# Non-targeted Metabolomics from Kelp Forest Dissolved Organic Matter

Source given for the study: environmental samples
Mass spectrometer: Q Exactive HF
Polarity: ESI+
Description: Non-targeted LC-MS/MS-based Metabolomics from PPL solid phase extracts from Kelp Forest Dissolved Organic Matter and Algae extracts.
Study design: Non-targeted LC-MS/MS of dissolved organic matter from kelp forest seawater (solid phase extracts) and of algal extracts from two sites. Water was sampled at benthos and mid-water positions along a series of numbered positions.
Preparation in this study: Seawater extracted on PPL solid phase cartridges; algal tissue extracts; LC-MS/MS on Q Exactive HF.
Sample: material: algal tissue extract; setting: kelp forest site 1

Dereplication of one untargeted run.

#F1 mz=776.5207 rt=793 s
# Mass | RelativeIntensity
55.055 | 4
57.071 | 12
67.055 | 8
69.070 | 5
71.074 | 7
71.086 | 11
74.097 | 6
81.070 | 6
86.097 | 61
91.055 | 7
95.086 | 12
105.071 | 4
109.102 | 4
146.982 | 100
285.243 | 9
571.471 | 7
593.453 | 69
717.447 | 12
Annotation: C42H76NNaO8P+; most likely C42H76NO8P as [M+Na]+. No structure assigned. Likely class: Glycerophospholipids.
Assigned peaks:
717.447 C39H67NaO8P+ (C3H9N lost)
571.471 C35H64NaO4+
285.243 C17H33O3+
146.982 C2H5NaO4P+
109.102 C8H13+
105.071 C8H9+
95.086 C7H11+
91.055 C7H7+
86.097 C5H12N+
81.070 C6H9+
74.097 C4H12N+
71.086 C5H11+
69.070 C5H9+
67.055 C5H7+
57.071 C4H9+
55.055 C4H7+

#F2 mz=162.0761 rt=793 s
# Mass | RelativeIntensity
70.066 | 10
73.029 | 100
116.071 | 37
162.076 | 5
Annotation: Composition C6H12NO4+; not identified further.
Assigned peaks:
162.076 precursor
116.071 C5H10NO2+ (CH2O2 lost)
73.029 C3H5O2+ (C3H7NO2 lost)
70.066 C4H8N+ (C2H4O4 lost)

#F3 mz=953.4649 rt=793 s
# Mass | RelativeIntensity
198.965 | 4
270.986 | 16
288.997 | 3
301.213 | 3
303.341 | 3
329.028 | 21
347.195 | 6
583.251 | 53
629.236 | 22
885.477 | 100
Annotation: No confident match or formula.

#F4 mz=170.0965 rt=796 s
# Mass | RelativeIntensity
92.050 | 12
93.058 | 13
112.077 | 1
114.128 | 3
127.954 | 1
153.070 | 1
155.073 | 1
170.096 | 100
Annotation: Composition C12H12N+; not identified further. Likely class: Benzene and substituted derivatives.
Assigned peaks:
170.096 precursor
153.070 C12H9+ (NH3 lost)
93.058 C6H7N+•
92.050 C6H6N+ (C6H6 lost)

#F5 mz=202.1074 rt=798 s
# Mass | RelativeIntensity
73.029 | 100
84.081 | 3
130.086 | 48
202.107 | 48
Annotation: Composition C9H16NO4+; not identified further. Likely class: Carboxylic acids and derivatives.
Assigned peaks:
202.107 precursor
130.086 C6H12NO2+ (C3H4O2 lost)
73.029 C3H5O2+ (C6H11NO2 lost)

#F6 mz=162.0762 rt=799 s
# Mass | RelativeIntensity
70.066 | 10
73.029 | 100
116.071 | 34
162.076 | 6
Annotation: Composition C6H12NO4+; not identified further.
Assigned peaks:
162.076 precursor
116.071 C5H10NO2+ (CH2O2 lost)
73.029 C3H5O2+ (C3H7NO2 lost)
70.066 C4H8N+ (C2H4O4 lost)

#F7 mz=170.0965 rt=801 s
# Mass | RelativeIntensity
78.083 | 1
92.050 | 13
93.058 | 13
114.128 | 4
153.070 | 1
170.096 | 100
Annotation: Composition C12H12N+; not identified further. Likely class: Benzene and substituted derivatives.
Assigned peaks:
170.096 precursor
153.070 C12H9+ (NH3 lost)
93.058 C6H7N+•
92.050 C6H6N+ (C6H6 lost)

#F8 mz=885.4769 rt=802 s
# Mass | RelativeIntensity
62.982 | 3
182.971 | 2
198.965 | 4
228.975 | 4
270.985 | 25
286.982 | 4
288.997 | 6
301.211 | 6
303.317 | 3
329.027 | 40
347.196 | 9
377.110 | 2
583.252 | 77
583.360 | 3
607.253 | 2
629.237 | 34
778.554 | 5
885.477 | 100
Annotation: No confident match or formula.

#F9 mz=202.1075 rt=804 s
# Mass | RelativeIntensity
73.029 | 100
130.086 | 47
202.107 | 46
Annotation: Composition C9H16NO4+; not identified further. Likely class: Carboxylic acids and derivatives.
Assigned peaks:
202.107 precursor
130.086 C6H12NO2+ (C3H4O2 lost)
73.029 C3H5O2+ (C6H11NO2 lost)

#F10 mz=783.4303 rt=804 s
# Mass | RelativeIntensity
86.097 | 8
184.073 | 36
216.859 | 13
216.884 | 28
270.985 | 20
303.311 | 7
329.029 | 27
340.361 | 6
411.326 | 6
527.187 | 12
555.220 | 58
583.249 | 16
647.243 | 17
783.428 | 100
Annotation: No annotation.

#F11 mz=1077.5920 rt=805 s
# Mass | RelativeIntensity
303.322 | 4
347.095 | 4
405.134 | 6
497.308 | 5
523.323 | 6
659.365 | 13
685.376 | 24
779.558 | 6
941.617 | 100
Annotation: No confident match or formula.

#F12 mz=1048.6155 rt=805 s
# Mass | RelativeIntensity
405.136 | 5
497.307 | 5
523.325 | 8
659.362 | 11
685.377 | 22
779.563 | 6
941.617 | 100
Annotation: Unassigned.

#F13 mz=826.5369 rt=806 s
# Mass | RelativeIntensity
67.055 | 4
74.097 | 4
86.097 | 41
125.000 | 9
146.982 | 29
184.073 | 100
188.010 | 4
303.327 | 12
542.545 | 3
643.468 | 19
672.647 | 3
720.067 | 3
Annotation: Composition C46H78NNaO8P+; not identified further. Likely class: Glycerophospholipids. This ion alone may not settle the call.
Assigned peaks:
146.982 C2H5NaO4P+
86.097 C5H12N+
67.055 C5H7+

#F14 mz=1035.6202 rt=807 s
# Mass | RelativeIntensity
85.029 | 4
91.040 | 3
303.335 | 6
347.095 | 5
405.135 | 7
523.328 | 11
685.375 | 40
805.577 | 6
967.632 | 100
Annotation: Unknown.

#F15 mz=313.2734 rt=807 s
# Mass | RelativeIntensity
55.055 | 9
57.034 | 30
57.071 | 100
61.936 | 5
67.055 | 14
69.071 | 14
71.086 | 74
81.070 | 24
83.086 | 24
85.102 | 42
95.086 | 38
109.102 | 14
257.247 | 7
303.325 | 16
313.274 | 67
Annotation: Composition C19H37O3+; not identified further. Likely class: Glycerolipids.
Assigned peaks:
313.274 precursor
109.102 C8H13+
95.086 C7H11+
85.102 C6H13+
83.086 C6H11+
81.070 C6H9+
71.086 C5H11+
69.071 C5H9+
67.055 C5H7+
57.071 C4H9+
57.034 C3H5O+
55.055 C4H7+

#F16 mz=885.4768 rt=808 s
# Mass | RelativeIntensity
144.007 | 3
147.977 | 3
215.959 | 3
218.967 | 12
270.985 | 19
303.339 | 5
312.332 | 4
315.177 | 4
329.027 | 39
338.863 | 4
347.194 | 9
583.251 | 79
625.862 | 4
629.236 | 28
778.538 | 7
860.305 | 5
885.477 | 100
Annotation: No annotation.

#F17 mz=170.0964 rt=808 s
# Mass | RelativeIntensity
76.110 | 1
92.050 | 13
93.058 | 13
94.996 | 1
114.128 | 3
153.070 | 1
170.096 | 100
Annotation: Composition C12H12N+; not identified further. Likely class: Benzene and substituted derivatives.
Assigned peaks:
170.096 precursor
153.070 C12H9+ (NH3 lost)
93.058 C6H7N+•
92.050 C6H6N+ (C6H6 lost)

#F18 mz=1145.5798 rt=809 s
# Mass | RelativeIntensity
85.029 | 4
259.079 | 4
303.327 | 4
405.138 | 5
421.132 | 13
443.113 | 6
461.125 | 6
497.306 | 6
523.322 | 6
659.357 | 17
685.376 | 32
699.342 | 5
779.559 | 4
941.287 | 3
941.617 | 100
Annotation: Unassigned.

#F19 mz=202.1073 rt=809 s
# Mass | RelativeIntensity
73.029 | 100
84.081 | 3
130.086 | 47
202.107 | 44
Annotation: Composition C9H16NO4+; not identified further. Likely class: Carboxylic acids and derivatives.
Assigned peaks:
202.107 precursor
130.086 C6H12NO2+ (C3H4O2 lost)
73.029 C3H5O2+ (C6H11NO2 lost)

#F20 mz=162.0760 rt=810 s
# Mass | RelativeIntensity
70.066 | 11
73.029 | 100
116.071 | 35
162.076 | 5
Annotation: Composition C6H12NO4+; not identified further.
Assigned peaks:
162.076 precursor
116.071 C5H10NO2+ (CH2O2 lost)
73.029 C3H5O2+ (C3H7NO2 lost)
70.066 C4H8N+ (C2H4O4 lost)

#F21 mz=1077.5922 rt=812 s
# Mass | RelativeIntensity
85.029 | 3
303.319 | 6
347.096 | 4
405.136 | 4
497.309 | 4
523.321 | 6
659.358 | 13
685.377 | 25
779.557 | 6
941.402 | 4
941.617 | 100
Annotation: No confident match or formula.

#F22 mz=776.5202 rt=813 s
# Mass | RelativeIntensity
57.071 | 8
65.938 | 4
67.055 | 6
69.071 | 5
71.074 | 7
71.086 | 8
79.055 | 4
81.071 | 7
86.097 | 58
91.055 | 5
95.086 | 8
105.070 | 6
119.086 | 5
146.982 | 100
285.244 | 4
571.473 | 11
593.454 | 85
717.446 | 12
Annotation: C42H76NNaO8P+; most likely C42H76NO8P as [M+Na]+. No structure assigned. Likely class: Glycerophospholipids.
Assigned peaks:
146.982 C2H5NaO4P+
119.086 C9H11+
105.070 C8H9+
95.086 C7H11+
91.055 C7H7+
86.097 C5H12N+
81.071 C6H9+
79.055 C6H7+
71.086 C5H11+
69.071 C5H9+
67.055 C5H7+
57.071 C4H9+

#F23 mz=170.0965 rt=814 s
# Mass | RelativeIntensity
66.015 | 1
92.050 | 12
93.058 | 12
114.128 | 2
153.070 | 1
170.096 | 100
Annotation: Composition C12H12N+; not identified further. Likely class: Benzene and substituted derivatives.
Assigned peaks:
170.096 precursor
153.070 C12H9+ (NH3 lost)
93.058 C6H7N+•
92.050 C6H6N+ (C6H6 lost)

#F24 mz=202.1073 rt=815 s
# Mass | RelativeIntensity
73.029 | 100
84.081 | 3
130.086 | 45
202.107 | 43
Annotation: Composition C9H16NO4+; not identified further. Likely class: Carboxylic acids and derivatives.
Assigned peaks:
202.107 precursor
130.086 C6H12NO2+ (C3H4O2 lost)
73.029 C3H5O2+ (C6H11NO2 lost)

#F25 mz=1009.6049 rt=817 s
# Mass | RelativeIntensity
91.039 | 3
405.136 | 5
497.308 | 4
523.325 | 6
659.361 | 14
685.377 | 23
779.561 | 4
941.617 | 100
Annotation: No annotation.

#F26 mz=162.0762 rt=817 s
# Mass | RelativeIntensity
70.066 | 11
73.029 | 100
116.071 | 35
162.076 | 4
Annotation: Composition C6H12NO4+; not identified further.
Assigned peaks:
162.076 precursor
116.071 C5H10NO2+ (CH2O2 lost)
73.029 C3H5O2+ (C3H7NO2 lost)
70.066 C4H8N+ (C2H4O4 lost)

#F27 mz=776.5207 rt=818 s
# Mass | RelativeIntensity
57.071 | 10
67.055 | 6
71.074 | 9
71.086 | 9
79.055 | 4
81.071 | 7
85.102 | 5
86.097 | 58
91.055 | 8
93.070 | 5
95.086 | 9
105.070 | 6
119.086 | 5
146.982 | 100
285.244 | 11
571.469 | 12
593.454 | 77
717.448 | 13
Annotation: C42H76NNaO8P+; most likely C42H76NO8P as [M+Na]+. No structure assigned. Likely class: Glycerophospholipids.
Assigned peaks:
717.448 C39H67NaO8P+ (C3H9N lost)
285.244 C17H33O3+
146.982 C2H5NaO4P+
119.086 C9H11+
105.070 C8H9+
95.086 C7H11+
93.070 C7H9+
91.055 C7H7+
86.097 C5H12N+
85.102 C6H13+
81.071 C6H9+
79.055 C6H7+
71.086 C5H11+
67.055 C5H7+
57.071 C4H9+

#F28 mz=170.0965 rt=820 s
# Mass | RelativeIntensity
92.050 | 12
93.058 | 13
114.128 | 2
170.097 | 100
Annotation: Composition C12H12N+; not identified further. Likely class: Benzene and substituted derivatives.
Assigned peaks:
170.097 precursor
93.058 C6H7N+•
92.050 C6H6N+ (C6H6 lost)

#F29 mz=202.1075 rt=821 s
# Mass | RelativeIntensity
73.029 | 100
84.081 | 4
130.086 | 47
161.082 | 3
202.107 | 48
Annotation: Composition C9H16NO4+; not identified further. Likely class: Carboxylic acids and derivatives.
Assigned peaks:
202.107 precursor
130.086 C6H12NO2+ (C3H4O2 lost)
73.029 C3H5O2+ (C6H11NO2 lost)
